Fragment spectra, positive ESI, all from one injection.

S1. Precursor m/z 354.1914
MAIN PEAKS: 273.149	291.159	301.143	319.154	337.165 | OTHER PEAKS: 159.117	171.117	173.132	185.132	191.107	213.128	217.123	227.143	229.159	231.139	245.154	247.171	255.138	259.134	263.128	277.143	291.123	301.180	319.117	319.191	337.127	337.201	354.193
C18H28NO6+; most likely C18H24O6 as [M+NH4]+. No structure assigned. Elutes at 6.8 min.
Fragment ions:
159.117 C12H15+
171.117 C13H15+
173.132 C13H17+
185.132 C14H17+
191.107 C12H15O2+
213.128 C15H17O+
217.123 C14H17O2+
227.143 C16H19O+
229.159 C16H21O+
231.139 C15H19O2+
245.154 C16H21O2+
255.138 C17H19O2+ loss of CH9NO4
259.134 C16H19O3+ loss of C2H9NO3
263.128 C15H19O4+ loss of C3H9NO2
273.149 C17H21O3+ loss of CH7NO3
277.143 C16H21O4+ loss of C2H7NO2
291.123 C16H19O5+ loss of C2H9NO
291.159 C17H23O4+ loss of CH5NO2
301.143 C18H21O4+ loss of 2 H2O + NH3
319.154 C18H23O5+ loss of H2O + NH3
337.165 C18H25O6+ loss of NH3
354.193 C18H28NO6+ precursor

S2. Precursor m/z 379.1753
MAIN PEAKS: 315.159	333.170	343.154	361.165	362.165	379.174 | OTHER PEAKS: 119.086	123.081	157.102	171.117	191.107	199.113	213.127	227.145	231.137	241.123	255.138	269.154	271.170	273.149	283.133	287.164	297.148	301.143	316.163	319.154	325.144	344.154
Composition C20H27O7+; not identified further. Elutes at 6.9 min.
Fragment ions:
119.086 C9H11+
157.102 C12H13+
171.117 C13H15+
191.107 C12H15O2+
199.113 C14H15O+
213.127 C15H17O+
241.123 C16H17O2+
255.138 C17H19O2+
269.154 C18H21O2+
271.170 C18H23O2+
273.149 C17H21O3+
283.133 C18H19O3+ loss of C2H8O4
287.164 C18H23O3+ loss of C2H4O4
297.148 C19H21O3+ loss of CH6O4
301.143 C18H21O4+ loss of C2H6O3
315.159 C19H23O4+ loss of CH2O2 + H2O
319.154 C18H23O5+ loss of C2H4O2
325.144 C20H21O4+ loss of 3 H2O
333.170 C19H25O5+ loss of CH2O2
343.154 C20H23O5+ loss of 2 H2O
361.165 C20H25O6+ loss of H2O
379.174 C20H27O7+ precursor

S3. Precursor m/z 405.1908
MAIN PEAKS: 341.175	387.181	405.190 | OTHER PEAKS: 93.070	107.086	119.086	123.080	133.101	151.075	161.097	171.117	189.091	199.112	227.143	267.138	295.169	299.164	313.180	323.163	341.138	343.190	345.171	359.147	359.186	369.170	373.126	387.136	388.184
Composition C22H29O7+; not identified further. Elutes at 6.9 min.
Fragment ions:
93.070 C7H9+
107.086 C8H11+
119.086 C9H11+
133.101 C10H13+
151.075 C9H11O2+
161.097 C11H13O+
171.117 C13H15+
189.091 C12H13O2+
199.112 C14H15O+
227.143 C16H19O+
267.138 C18H19O2+
295.169 C20H23O2+
299.164 C19H23O3+
313.180 C20H25O3+ loss of C2H4O4
341.138 C20H21O5+ loss of C2H8O2
341.175 C21H25O4+ loss of CH2O2 + H2O
343.190 C21H27O4+ loss of CH2O3
345.171 C20H25O5+ loss of C2H4O2
359.186 C21H27O5+ loss of CH2O2
369.170 C22H25O5+ loss of 2 H2O
387.181 C22H27O6+ loss of H2O
405.190 C22H29O7+ precursor

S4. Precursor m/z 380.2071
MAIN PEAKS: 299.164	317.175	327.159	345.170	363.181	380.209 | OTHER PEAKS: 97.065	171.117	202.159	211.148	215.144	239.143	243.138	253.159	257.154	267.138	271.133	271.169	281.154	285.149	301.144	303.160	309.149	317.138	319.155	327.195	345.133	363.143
C20H30NO6+; most likely C20H26O6 as [M+NH4]+. No structure assigned. Elutes at 6.8 min.
Fragment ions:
97.065 C6H9O+
171.117 C13H15+
202.159 C14H20N+
211.148 C16H19+
215.144 C15H19O+
239.143 C17H19O+
243.138 C16H19O2+
253.159 C18H21O+
257.154 C17H21O2+
267.138 C18H19O2+
271.133 C17H19O3+
271.169 C18H23O2+
281.154 C19H21O2+ loss of CH9NO4
285.149 C18H21O3+ loss of C2H9NO3
299.164 C19H23O3+ loss of CH7NO3
301.144 C18H21O4+ loss of C2H9NO2
303.160 C18H23O4+ loss of C2H7NO2
309.149 C20H21O3+ loss of H9NO3
317.138 C18H21O5+ loss of C2H9NO
317.175 C19H25O4+ loss of CH5NO2
319.155 C18H23O5+ loss of C2H7NO
327.159 C20H23O4+ loss of 2 H2O + NH3
345.170 C20H25O5+ loss of H2O + NH3
363.181 C20H27O6+ loss of NH3
380.209 C20H30NO6+ precursor

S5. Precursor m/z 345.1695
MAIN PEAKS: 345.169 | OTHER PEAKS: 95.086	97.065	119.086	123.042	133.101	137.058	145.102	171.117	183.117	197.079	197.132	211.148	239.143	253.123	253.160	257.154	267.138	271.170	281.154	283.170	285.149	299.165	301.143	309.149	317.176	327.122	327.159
Ion formula probably C20H25O5+. Elutes at 6.9 min.
Fragment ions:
95.086 C7H11+
97.065 C6H9O+
119.086 C9H11+
133.101 C10H13+
145.102 C11H13+
171.117 C13H15+
183.117 C14H15+
197.132 C15H17+
211.148 C16H19+
239.143 C17H19O+
253.123 C17H17O2+ loss of C3H8O3
257.154 C17H21O2+ loss of C3H4O3
267.138 C18H19O2+ loss of C2H6O3
271.170 C18H23O2+ loss of C2H2O3
281.154 C19H21O2+ loss of CH2O2 + H2O
283.170 C19H23O2+ loss of CH2O3
285.149 C18H21O3+ loss of C2H4O2
299.165 C19H23O3+ loss of CH2O2
301.143 C18H21O4+ loss of C2H4O
309.149 C20H21O3+ loss of 2 H2O
317.176 C19H25O4+ loss of CO
327.159 C20H23O4+ loss of H2O
345.169 C20H25O5+ precursor

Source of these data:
Source given for the study: environmental samples
Mass spectrometer: Q Exactive
Preparation in this study: Seawater filtered (0.2 um Sterivex), acidified to pH 2, extracted on PPL cartridges, eluted with methanol; analysed by UHPLC-Q Exactive orbitrap LC-MS/MS.
Sample metadata: material: seawater dissolved organic matter extract; extract: PPL solid-phase extraction, methanol eluate
Data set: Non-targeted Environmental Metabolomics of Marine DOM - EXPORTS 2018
